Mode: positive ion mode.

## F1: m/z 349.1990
>25%: [349.201 [C18H30NaO5+ (precursor)]]
5-25%: [81.070 [C6H9+],95.086 [C7H11+],105.070 [C8H9+],107.086 [C8H11+],109.101 [C8H13+],119.086 [C9H11+],121.101 [C9H13+],145.101 [C11H13+],331.171]
Annotation: Ion C18H30NaO5+, likely [M+Na]+ of C18H30O5; structure open. This ion alone may not settle the call. It comes off at 10.0 min.

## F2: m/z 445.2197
>25%: [149.096 [C10H13O+],445.220 [C23H34NaO7+ (precursor)]]
5-25%: [150.100,364.257]
<5%: [81.070 [C6H9+],109.101 [C8H13+],133.101 [C10H13+],179.107 [C11H15O2+],396.284,413.264]
Annotation: The ion is C23H34NaO7+. It comes off at 10.9 min.

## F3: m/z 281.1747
>25%: [205.123 [C13H17O2+ loss of C3H8O2],249.149 [C15H21O3+ loss of CH4O],267.159 [C15H23O4+ loss of CH2]]
5-25%: [85.065 [C5H9O+],95.086 [C7H11+],137.096 [C9H13O+],163.076 [C10H11O2+],179.107 [C11H15O2+],193.159 [C13H21O+ loss of C3H4O3]]
<5%: [221.154 [C14H21O2+ loss of C2H4O2]]
Annotation: Ion C16H25O4+, likely [M+H]+ of C16H24O4; structure open. It comes off at 10.1 min.

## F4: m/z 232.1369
>25%: [169.105 [C10H17S+ loss of CH5NO2],215.110 [C11H19O2S+ loss of NH3]]
5-25%: [88.021,93.069,113.042 [C6H9S+],127.058 [C7H11S+],135.117 [C10H15+ loss of CH7NO2S],186.132 [C10H20NS+ loss of CH2O2],232.138 [C11H22NO2S+ (precursor)]]
<5%: [181.123 [C11H17O2+ loss of H5NS]]
Annotation: The ion is C11H22NO2S+. Likely class: Carboxylic acids and derivatives. It comes off at 9.9 min.

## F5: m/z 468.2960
>25%: [81.070 [C6H9+],89.060,95.086 [C7H11+],107.086 [C8H11+],109.101 [C8H13+],133.086,133.101 [C10H13+],171.138 [C10H19O2+],205.123 [C13H17O2+],224.165 [C13H22NO2+]]
Annotation: The ion is C25H42NO7+. It comes off at 11.0 min.

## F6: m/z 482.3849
>25%: [157.086 [C8H13O3+],227.201 [C14H27O2+],383.294 [C26H39O2+ loss of C2H13NO3],387.326 [C26H43O2+ loss of C2H9NO3],405.336 [C26H45O3+ loss of C2H7NO2],415.321 [C27H43O3+ loss of CH9NO2],433.332 [C27H45O4+ loss of CH7NO]]
5-25%: [313.289,397.311 [C27H41O2+ loss of CH11NO3],401.303]
Annotation: Ion C28H52NO5+, likely [M+NH4]+ of C28H48O5; structure open. It comes off at 12.4 min.

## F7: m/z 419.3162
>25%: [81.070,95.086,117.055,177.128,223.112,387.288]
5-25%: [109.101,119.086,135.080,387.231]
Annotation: No confident match or formula. It comes off at 11.5 min.

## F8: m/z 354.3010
>25%: [99.044 [C5H7O2+],103.076 [C5H11O2+],168.175 [C11H22N+],182.191 [C12H24N+],198.149 [C11H20NO2+],212.164 [C12H22NO2+],256.264 [C16H34NO+ loss of C5H6O2]]
5-25%: [81.070 [C6H9+],95.085 [C7H11+],109.102 [C8H13+]]
Annotation: Ion C21H40NO3+, likely [M+H]+ of C21H39NO3; structure open. It comes off at 12.2 min.

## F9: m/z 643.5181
>25%: [262.253 [C18H32N+],280.263 [C18H34NO+],500.483 [C34H62NO+],518.493 [C34H64NO2+]]
5-25%: [79.054 [C6H7+],81.070 [C6H9+],83.086 [C6H11+],94.065 [C6H8N+],95.086 [C7H11+],119.086 [C9H11+]]
Annotation: Ion C36H72N2O5P+, likely [M+H]+ of C36H71N2O5P; structure open. It comes off at 13.1 min.
Chance of each structure for C36H71N2O5P [M+H]+: CCCCCCCCCC=CCCC=CC(O)C(COP(=O)(O)CCN)NC(=O)CCCCCCCCCCCCCCC (0.34) | not listed (0.66)

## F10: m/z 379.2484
>25%: [93.070 [C7H9+],95.086 [C7H11+],107.086 [C8H11+],119.086 [C9H11+],131.086 [C10H11+],133.101 [C10H13+],147.117 [C11H15+],287.200 [C19H27O2+ loss of C3H8O3],329.211 [C21H29O3+ loss of CH6O2],338.176]
Annotation: Ion C22H35O5+, likely [M+H]+ of C22H34O5; structure open. It comes off at 9.9 min.

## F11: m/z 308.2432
>25%: [89.060 [C4H9O2+],117.055 [C5H9O3+],151.097 [C6H15O4+]]
5-25%: [85.101 [C6H13+],107.070 [C4H11O3+],133.086 [C6H13O3+],179.092 [C7H15O5+]]
<5%: [87.044,103.076,291.253]
Annotation: Ion C15H34NO5+, likely [M+NH4]+ of C15H30O5; structure open. Likely class: Carboxylic acids and derivatives. It comes off at 10.3 min.
Chance of each structure for C15H30O5 [M+NH4]+: methyl 2-[2-(2-octoxyethoxy)ethoxy]acetate, CCCCCCCCOCCOCCOCC(=O)OC (0.08) | CCCCCCCCOCCOCCOCCOC=O (in silico) (0.05) | not listed (0.87)

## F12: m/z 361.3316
>25%: [85.101 [C6H13+],89.060,95.085 [C7H11+],109.101 [C8H13+],129.018,151.097 [C6H15O4+]]
5-25%: [81.070 [C6H9+],185.080,311.271,329.246]
Annotation: Ion C21H45O4+, likely [M+H]+ of C21H44O4; structure open. It comes off at 11.6 min.
Chance of each structure for C21H44O4 [M+H]+: 2-[2-(2-pentadecoxyethoxy)ethoxy]ethanol, CCCCCCCCCCCCCCCOCCOCCOCCO (0.27) | not listed (0.73)

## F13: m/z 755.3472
>25%: [369.153 [C16H26NaO8+],755.346 [C35H56NaO16+ (precursor)]]
5-25%: [111.044 [C6H7O2+],183.063 [C7H12NaO4+],201.112 [C10H17O4+],355.137 [C15H24NaO8+],395.168 [C18H28NaO8+],409.184 [C19H30NaO8+],555.242,595.272 [C28H44NaO12+]]
Annotation: Ion C35H56NaO16+, likely [M+Na]+ of C35H56O16; structure open. It comes off at 10.3 min.

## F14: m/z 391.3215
>25%: [149.024,331.300 [C23H39O+ loss of C2H4O2],359.295 [C24H39O2+ loss of CH4O]]
5-25%: [95.086 [C7H11+],109.101 [C8H13+],121.101 [C9H13+],133.101 [C10H13+],135.117 [C10H15+],147.117 [C11H15+],391.316]
Annotation: The ion is C25H43O3+. It comes off at 11.8 min.

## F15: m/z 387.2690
>25%: [387.269 [C28H35O+ (precursor)]]
5-25%: [97.101 [C7H13+],223.112 [C16H15O+],263.144 [C19H19O+],275.143 [C20H19O+],303.174 [C22H23O+ loss of C6H12],317.191 [C23H25O+ loss of C5H10]]
<5%: [81.070 [C6H9+],107.086 [C8H11+],289.159 [C21H21O+ loss of C7H14]]
Annotation: The ion is best explained as C28H35O+. It comes off at 11.9 min.

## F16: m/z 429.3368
>25%: [95.086 [C7H11+],109.101 [C8H13+],121.101 [C9H13+],149.133 [C11H17+],191.179 [C14H23+],203.180 [C15H23+],219.175 [C15H23O+],397.311 [C27H41O2+ loss of CH4O],399.327 [C27H43O2+ loss of CH2O],411.328 [C28H43O2+ loss of H2O]]
Annotation: The ion is C28H45O3+. It comes off at 12.5 min.

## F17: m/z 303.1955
>25%: [97.065 [C6H9O+],137.060 [C8H9O2+],303.198 [C19H27O3+ (precursor)]]
5-25%: [81.070 [C6H9+],93.070 [C7H9+],95.086 [C7H11+],135.081 [C9H11O+],161.133 [C12H17+],173.133,285.186 [C19H25O2+ loss of H2O]]
Annotation: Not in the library, but it fragments like nandrolone (CC12CCC3C4=C(CCC3C1CCC2O)CC(=O)CC4) offset by +27.9949 = +CO. So [M+H]+ of C19H26O3. The scaffold is a hypothesis. It comes off at 10.2 min.

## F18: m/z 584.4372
>25%: [89.060 [C4H9O2+],117.055 [C5H9O3+]]
5-25%: [85.101 [C6H13+],95.086 [C7H11+],109.101 [C8H13+],133.086 [C6H13O3+],145.122 [C8H17O2+],161.081 [C7H13O4+],227.105,584.440 [C29H62NO10+ (precursor)]]
Annotation: Ion C29H62NO10+, likely [M+NH4]+ of C29H58O10; structure open. It comes off at 11.1 min.
Chance of each structure for C29H58O10 [M+NH4]+: CCCCCCCCCCCCOCCOCCOCCOCCOCCOCCOCCOCC(=O)OC (0.11) | not listed (0.89)

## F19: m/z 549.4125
>25%: [549.414 [C31H58NaO6+ (precursor)]]
5-25%: [81.070 [C6H9+],95.086 [C7H11+],127.112 [C8H15O+],155.143 [C10H19O+],355.284 [C21H39O4+],377.267 [C21H38NaO4+],383.317 [C23H43O4+],405.300]
<5%: [109.102 [C8H13+]]
Annotation: Ion C31H58NaO6+, likely [M+Na]+ of C31H58O6; structure open. It comes off at 12.6 min.

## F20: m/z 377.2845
>25%: [83.086 [C6H11+],173.096 [C12H13O+],265.159 [C19H21O+],377.284 [C27H37O+ (precursor)]]
5-25%: [107.086 [C8H11+],171.080 [C12H11O+],183.081 [C13H11O+],223.112 [C16H15O+],237.127 [C17H17O+],267.174 [C19H23O+]]
Annotation: The ion is C27H37O+. It comes off at 12.2 min.

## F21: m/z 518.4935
>25%: [262.253 [C18H32N+]]
5-25%: [94.065 [C6H8N+],95.086 [C7H11+],250.253 [C17H32N+],280.263 [C18H34NO+],518.499 [C34H64NO2+ (precursor)]]
<5%: [81.070 [C6H9+],119.086 [C9H11+],256.264,500.484 [C34H62NO+ loss of H2O]]
Annotation: Ion C34H64NO2+, likely [M+H-H2O]+ of C34H65NO3; structure open. It comes off at 13.0 min.

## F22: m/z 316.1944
>25%: [169.105 [C10H17S+],186.131 [C10H20NS+],215.110 [C11H19O2S+],232.137 [C11H22NO2S+ loss of C5H8O]]
5-25%: [102.091 [C5H12NO+],127.058 [C7H11S+],135.117 [C10H15+],157.105 [C9H17S+],270.189 [C15H28NOS+ loss of CH2O2]]
<5%: [113.042 [C6H9S+]]
Annotation: Ion C16H30NO3S+, likely [M+H]+ of C16H29NO3S; structure open. It comes off at 9.9 min.

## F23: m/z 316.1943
>25%: [169.105 [C10H17S+],229.126 [C12H21O2S+ loss of C4H9NO]]
5-25%: [88.076 [C4H10NO+],127.058 [C7H11S+],135.117 [C10H15+],186.131 [C10H20NS+],246.152 [C12H24NO2S+ loss of C4H6O],256.173 [C14H26NOS+ loss of C2H4O2]]
<5%: [93.070,157.105 [C9H17S+]]
Annotation: Ion C16H30NO3S+, likely [M+H]+ of C16H29NO3S; structure open. Likely class: Carboxylic acids and derivatives. It comes off at 10.3 min.

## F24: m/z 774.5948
>25%: [89.060 [C4H9O2+],133.086 [C6H13O3+]]
5-25%: [85.101 [C6H13+],87.044 [C4H7O2+],117.091 [C6H13O2+],177.113 [C8H17O4+]]
<5%: [83.086,97.101 [C7H13+],415.881]
Annotation: Ion C39H84NO13+, likely [M+NH4]+ of C39H80O13; structure open. Likely class: Organooxygen compounds. It comes off at 11.5 min.
Chance of each structure for C39H80O13 [M+NH4]+: CCCCCCCCCCCCCCCOCCOCCOCCOCCOCCOCCOCCOCCOCCOCCOCCOCCO (0.49) | not listed (0.51)

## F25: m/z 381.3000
>25%: [331.263 [C22H35O2+ loss of CH6O2]]
5-25%: [89.060,95.086 [C7H11+],107.086 [C8H11+],133.101 [C10H13+],179.143 [C12H19O+],219.138,303.268 [C21H35O+ loss of C2H6O3],349.223,363.289 [C23H39O3+ loss of H2O]]
Annotation: The ion is C23H41O4+. It comes off at 10.7 min.

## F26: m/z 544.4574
>25%: [155.143 [C10H19O+],355.285 [C21H39O4+],383.316 [C23H43O4+]]
5-25%: [81.070 [C6H9+],85.101 [C6H13+],95.086 [C7H11+],109.102 [C8H13+],127.112 [C8H15O+]]
<5%: [137.132]
Annotation: Ion C31H62NO6+, likely [M+NH4]+ of C31H58O6; structure open. Likely class: Glycerolipids. It comes off at 12.7 min.

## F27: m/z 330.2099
>25%: [169.105 [C10H17S+],229.126 [C12H21O2S+],270.189 [C15H28NOS+ loss of C2H4O2]]
5-25%: [102.091 [C5H12NO+],127.058 [C7H11S+],135.117 [C10H15+],186.131 [C10H20NS+],215.110 [C11H19O2S+],246.152 [C12H24NO2S+ loss of C5H8O],330.212 [C17H32NO3S+ (precursor)]]
Annotation: Ion C17H32NO3S+, likely [M+H]+ of C17H31NO3S; structure open. It comes off at 10.6 min.

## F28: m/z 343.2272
>25%: [81.070 [C6H9+],119.086 [C9H11+],143.086 [C11H11+],145.101 [C11H13+],157.101 [C12H13+],159.117 [C12H15+],199.148 [C15H19+],209.133 [C16H17+],227.143 [C16H19O+],283.205 [C20H27O+ loss of C2H4O2]]
Annotation: The ion is C22H31O3+. It comes off at 10.8 min.

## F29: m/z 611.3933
>25%: [611.393 [C35H56NaO7+ (precursor)]]
5-25%: [81.070 [C6H9+],312.300,463.319 [C29H44NaO3+],551.369 [C33H52NaO5+ loss of C2H4O2]]
<5%: [95.085 [C7H11+],109.102 [C8H13+],459.387,575.402]
Annotation: Ion C35H56NaO7+, likely [M+Na]+ of C35H56O7; structure open. It comes off at 11.9 min.

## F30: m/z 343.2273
>25%: [105.034 [C7H5O+],163.076 [C10H11O2+]]
5-25%: [81.070 [C6H9+],95.086 [C7H11+],143.086 [C11H11+],209.133 [C16H17+],283.169 [C19H23O2+ loss of C3H8O],283.205 [C20H27O+ loss of C2H4O2],311.164,311.203]
Annotation: The ion is C22H31O3+. It comes off at 10.4 min.

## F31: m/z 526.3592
>25%: [89.060 [C4H9O2+],101.096 [C6H13O+],117.055 [C5H9O3+],189.149 [C10H21O3+],347.207]
5-25%: [83.086 [C6H11+],99.044 [C5H7O2+],117.091 [C6H13O2+],133.086 [C6H13O3+],311.170 [C13H27O8+]]
Annotation: Ion C25H52NO10+, likely [M+NH4]+ of C25H48O10; structure open. It comes off at 10.1 min.
Chance of each structure for C25H48O10 [M+NH4]+: bis[2-[2-(2-butoxyethoxy)ethoxy]ethyl] pentanedioate, CCCCOCCOCCOCCOC(=O)CCCC(=O)OCCOCCOCCOCCCC (0.18) | not listed (0.82)

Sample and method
Source given for the study: environmental samples
Mass spectrometer: Q Exactive
Study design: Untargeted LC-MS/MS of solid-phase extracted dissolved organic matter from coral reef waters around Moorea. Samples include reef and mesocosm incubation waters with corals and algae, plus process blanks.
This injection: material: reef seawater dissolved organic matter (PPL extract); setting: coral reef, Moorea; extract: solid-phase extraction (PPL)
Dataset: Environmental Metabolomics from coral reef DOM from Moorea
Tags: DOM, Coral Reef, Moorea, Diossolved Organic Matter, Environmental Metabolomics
